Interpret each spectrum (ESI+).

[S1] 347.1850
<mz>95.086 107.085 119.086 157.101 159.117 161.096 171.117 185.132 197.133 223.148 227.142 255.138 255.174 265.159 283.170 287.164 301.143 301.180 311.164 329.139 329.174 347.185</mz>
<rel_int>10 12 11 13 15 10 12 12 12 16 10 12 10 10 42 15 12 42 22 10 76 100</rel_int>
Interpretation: Composition C20H27O5+; not identified further. Estimated probability 1.00. Elutes at 465 s.
Assigned peaks: 95.086 = C7H11+; 107.085 = C8H11+; 119.086 = C9H11+; 157.101 = C12H13+; 159.117 = C12H15+; 161.096 = C11H13O+; 171.117 = C13H15+; 185.132 = C14H17+; 197.133 = C15H17+; 223.148 = C17H19+; 227.142 = C16H19O+; 255.138 = C17H19O2+ (C3H8O3 lost); 255.174 = C18H23O+ (C2H4O4 lost); 265.159 = C19H21O+ (CH6O4 lost); 283.170 = C19H23O2+ (CH2O2 + H2O lost); 287.164 = C18H23O3+ (C2H4O2 lost); 301.143 = C18H21O4+ (C2H6O lost); 301.180 = C19H25O3+ (CH2O2 lost); 311.164 = C20H23O3+ (2 H2O lost); 329.174 = C20H25O4+ (H2O lost); 347.185 = C20H27O5+ precursor

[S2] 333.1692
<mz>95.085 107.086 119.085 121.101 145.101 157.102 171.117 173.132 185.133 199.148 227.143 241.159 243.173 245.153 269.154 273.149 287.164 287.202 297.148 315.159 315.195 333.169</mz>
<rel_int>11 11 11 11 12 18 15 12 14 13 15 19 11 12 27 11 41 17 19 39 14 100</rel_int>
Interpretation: Composition C19H25O5+; not identified further. Estimated probability 1.00. Elutes at 466 s.
Assigned peaks: 95.085 = C7H11+; 107.086 = C8H11+; 119.085 = C9H11+; 121.101 = C9H13+; 145.101 = C11H13+; 157.102 = C12H13+; 171.117 = C13H15+; 173.132 = C13H17+; 185.133 = C14H17+; 199.148 = C15H19+; 227.143 = C16H19O+; 241.159 = C17H21O+ (C2H4O4 lost); 245.153 = C16H21O2+ (C3H4O3 lost); 269.154 = C18H21O2+ (CH2O2 + H2O lost); 273.149 = C17H21O3+ (C2H4O2 lost); 287.164 = C18H23O3+ (CH2O2 lost); 297.148 = C19H21O3+ (2 H2O lost); 315.159 = C19H23O4+ (H2O lost); 333.169 = C19H25O5+ precursor

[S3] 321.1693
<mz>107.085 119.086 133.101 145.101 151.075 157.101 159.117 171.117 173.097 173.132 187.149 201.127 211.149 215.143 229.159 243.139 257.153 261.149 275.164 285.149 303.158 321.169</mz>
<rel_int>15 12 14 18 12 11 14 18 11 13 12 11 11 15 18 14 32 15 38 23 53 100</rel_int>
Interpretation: C18H25O5+; most likely C18H24O5 as [M+H]+. No structure assigned. Estimated probability 0.88. Elutes at 467 s.
Assigned peaks: 107.085 = C8H11+; 119.086 = C9H11+; 133.101 = C10H13+; 145.101 = C11H13+; 151.075 = C9H11O2+; 157.101 = C12H13+; 159.117 = C12H15+; 171.117 = C13H15+; 173.097 = C12H13O+; 173.132 = C13H17+; 187.149 = C14H19+; 201.127 = C14H17O+; 211.149 = C16H19+; 215.143 = C15H19O+; 229.159 = C16H21O+ (C2H4O4 lost); 243.139 = C16H19O2+ (C2H6O3 lost); 257.153 = C17H21O2+ (CH2O2 + H2O lost); 261.149 = C16H21O3+ (C2H4O2 lost); 275.164 = C17H23O3+ (CH2O2 lost); 285.149 = C18H21O3+ (2 H2O lost); 303.158 = C18H23O4+ (H2O lost); 321.169 = C18H25O5+ precursor

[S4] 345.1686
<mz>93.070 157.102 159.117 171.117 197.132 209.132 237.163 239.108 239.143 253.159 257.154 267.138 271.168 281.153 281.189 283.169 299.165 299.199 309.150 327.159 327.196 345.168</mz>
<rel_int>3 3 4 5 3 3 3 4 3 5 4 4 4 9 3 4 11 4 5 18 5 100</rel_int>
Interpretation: Composition C20H25O5+; not identified further. Estimated probability 0.99. Elutes at 469 s.
Possible structures for C20H24O5 [M+H]+ (probability): 8% CC(C)C1CC2OC23C2(C)CCC4=C(COC4=O)C2CC2OC23C1=O; 7% CC(C)C12CC34CC(O3)C3C5=C(CCC3(C)C43OC3C1O2)C(=O)OC5; 6% CC1CC2(C)C(CC3OC34C(C)C3(C)OC3C3OC324)C2=C1C(=O)OC2; 5% CC(C)C1=CC2OC23C(O)C(CC2C4=C(CCC23C)C(=O)OC4)C1=O; 74% none of these
Assigned peaks: 93.070 = C7H9+; 159.117 = C12H15+; 171.117 = C13H15+; 197.132 = C15H17+; 209.132 = C16H17+; 237.163 = C18H21+; 239.143 = C17H19O+; 253.159 = C18H21O+ (C2H4O4 lost); 257.154 = C17H21O2+ (C3H4O3 lost); 267.138 = C18H19O2+ (C2H6O3 lost); 281.153 = C19H21O2+ (CH2O2 + H2O lost); 283.169 = C19H23O2+ (CH2O3 lost); 299.165 = C19H23O3+ (CH2O2 lost); 327.159 = C20H23O4+ (H2O lost); 345.168 = C20H25O5+ precursor

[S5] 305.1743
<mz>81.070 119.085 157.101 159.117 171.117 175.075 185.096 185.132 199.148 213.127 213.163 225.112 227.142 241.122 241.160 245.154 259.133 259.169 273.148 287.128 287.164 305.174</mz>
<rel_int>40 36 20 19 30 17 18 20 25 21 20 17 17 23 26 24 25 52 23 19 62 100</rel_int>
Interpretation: Composition C18H25O4+; not identified further. Estimated probability 0.99. Elutes at 469 s.
Possible structures for C18H24O4 [M+H]+ (probability): 10% C=C1CCC(C2CC(=O)OC2=O)C(=O)CCC2C1CC2(C)C; 90% none of these
Assigned peaks: 81.070 = C6H9+; 119.085 = C9H11+; 157.101 = C12H13+; 159.117 = C12H15+; 171.117 = C13H15+; 175.075 = C11H11O2+; 185.096 = C13H13O+; 185.132 = C14H17+; 199.148 = C15H19+; 213.127 = C15H17O+ (C3H8O3 lost); 213.163 = C16H21+ (C2H4O4 lost); 225.112 = C12H17O4+ (C6H8 lost); 227.142 = C16H19O+ (C2H6O3 lost); 241.122 = C16H17O2+ (C2H8O2 lost); 241.160 = C17H21O+ (CH2O2 + H2O lost); 245.154 = C16H21O2+ (C2H4O2 lost); 259.133 = C16H19O3+ (C2H6O lost); 259.169 = C17H23O2+ (CH2O2 lost); 273.148 = C17H21O3+ (CH4O lost); 287.164 = C18H23O3+ (H2O lost); 305.174 = C18H25O4+ precursor

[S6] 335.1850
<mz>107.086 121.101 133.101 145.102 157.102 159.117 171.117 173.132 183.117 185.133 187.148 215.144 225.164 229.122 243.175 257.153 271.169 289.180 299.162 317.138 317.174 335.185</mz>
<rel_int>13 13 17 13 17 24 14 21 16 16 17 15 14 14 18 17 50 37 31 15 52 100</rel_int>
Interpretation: Composition C19H27O5+; not identified further. Estimated probability 1.00. Elutes at 472 s.
Assigned peaks: 107.086 = C8H11+; 121.101 = C9H13+; 133.101 = C10H13+; 145.102 = C11H13+; 157.102 = C12H13+; 159.117 = C12H15+; 171.117 = C13H15+; 173.132 = C13H17+; 183.117 = C14H15+; 185.133 = C14H17+; 187.148 = C14H19+; 215.144 = C15H19O+; 225.164 = C17H21+; 229.122 = C15H17O2+; 243.175 = C17H23O+ (C2H4O4 lost); 257.153 = C17H21O2+ (C2H6O3 lost); 271.169 = C18H23O2+ (CH2O2 + H2O lost); 289.180 = C18H25O3+ (CH2O2 lost); 317.174 = C19H25O4+ (H2O lost); 335.185 = C19H27O5+ precursor

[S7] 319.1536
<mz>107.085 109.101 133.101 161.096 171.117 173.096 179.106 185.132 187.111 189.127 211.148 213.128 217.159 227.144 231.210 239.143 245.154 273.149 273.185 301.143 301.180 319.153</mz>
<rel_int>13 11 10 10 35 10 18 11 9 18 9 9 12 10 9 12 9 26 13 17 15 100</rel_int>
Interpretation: Composition C18H23O5+; not identified further. Estimated probability 1.00. Elutes at 473 s.
Assigned peaks: 107.085 = C8H11+; 109.101 = C8H13+; 133.101 = C10H13+; 161.096 = C11H13O+; 171.117 = C13H15+; 173.096 = C12H13O+; 179.106 = C11H15O2+; 185.132 = C14H17+; 187.111 = C13H15O+; 189.127 = C13H17O+; 211.148 = C16H19+; 213.128 = C15H17O+; 217.159 = C15H21O+; 227.144 = C16H19O+ (C2H4O4 lost); 239.143 = C17H19O+ (CH4O4 lost); 245.154 = C16H21O2+ (C2H2O3 lost); 273.149 = C17H21O3+ (CH2O2 lost); 301.143 = C18H21O4+ (H2O lost); 319.153 = C18H23O5+ precursor

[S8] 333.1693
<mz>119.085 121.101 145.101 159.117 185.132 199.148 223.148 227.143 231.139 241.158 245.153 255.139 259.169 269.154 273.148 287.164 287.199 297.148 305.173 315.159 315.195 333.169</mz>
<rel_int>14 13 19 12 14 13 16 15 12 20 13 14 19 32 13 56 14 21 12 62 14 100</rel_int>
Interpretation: Composition C19H25O5+; not identified further. Estimated probability 1.00. Elutes at 476 s.
Assigned peaks: 119.085 = C9H11+; 121.101 = C9H13+; 145.101 = C11H13+; 159.117 = C12H15+; 185.132 = C14H17+; 199.148 = C15H19+; 223.148 = C17H19+; 227.143 = C16H19O+; 241.158 = C17H21O+ (C2H4O4 lost); 245.153 = C16H21O2+ (C3H4O3 lost); 255.139 = C17H19O2+ (C2H6O3 lost); 259.169 = C17H23O2+ (C2H2O3 lost); 269.154 = C18H21O2+ (CH2O2 + H2O lost); 273.148 = C17H21O3+ (C2H4O2 lost); 287.164 = C18H23O3+ (CH2O2 lost); 297.148 = C19H21O3+ (2 H2O lost); 315.159 = C19H23O4+ (H2O lost); 333.169 = C19H25O5+ precursor

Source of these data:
Source given for the study: environmental samples
Instrument: Q Exactive
Material: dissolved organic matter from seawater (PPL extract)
Extract: solid phase extraction (PPL), methanol
Method: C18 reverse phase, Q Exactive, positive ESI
Data set: Lab ETNP 2017 and 2018
MassIVE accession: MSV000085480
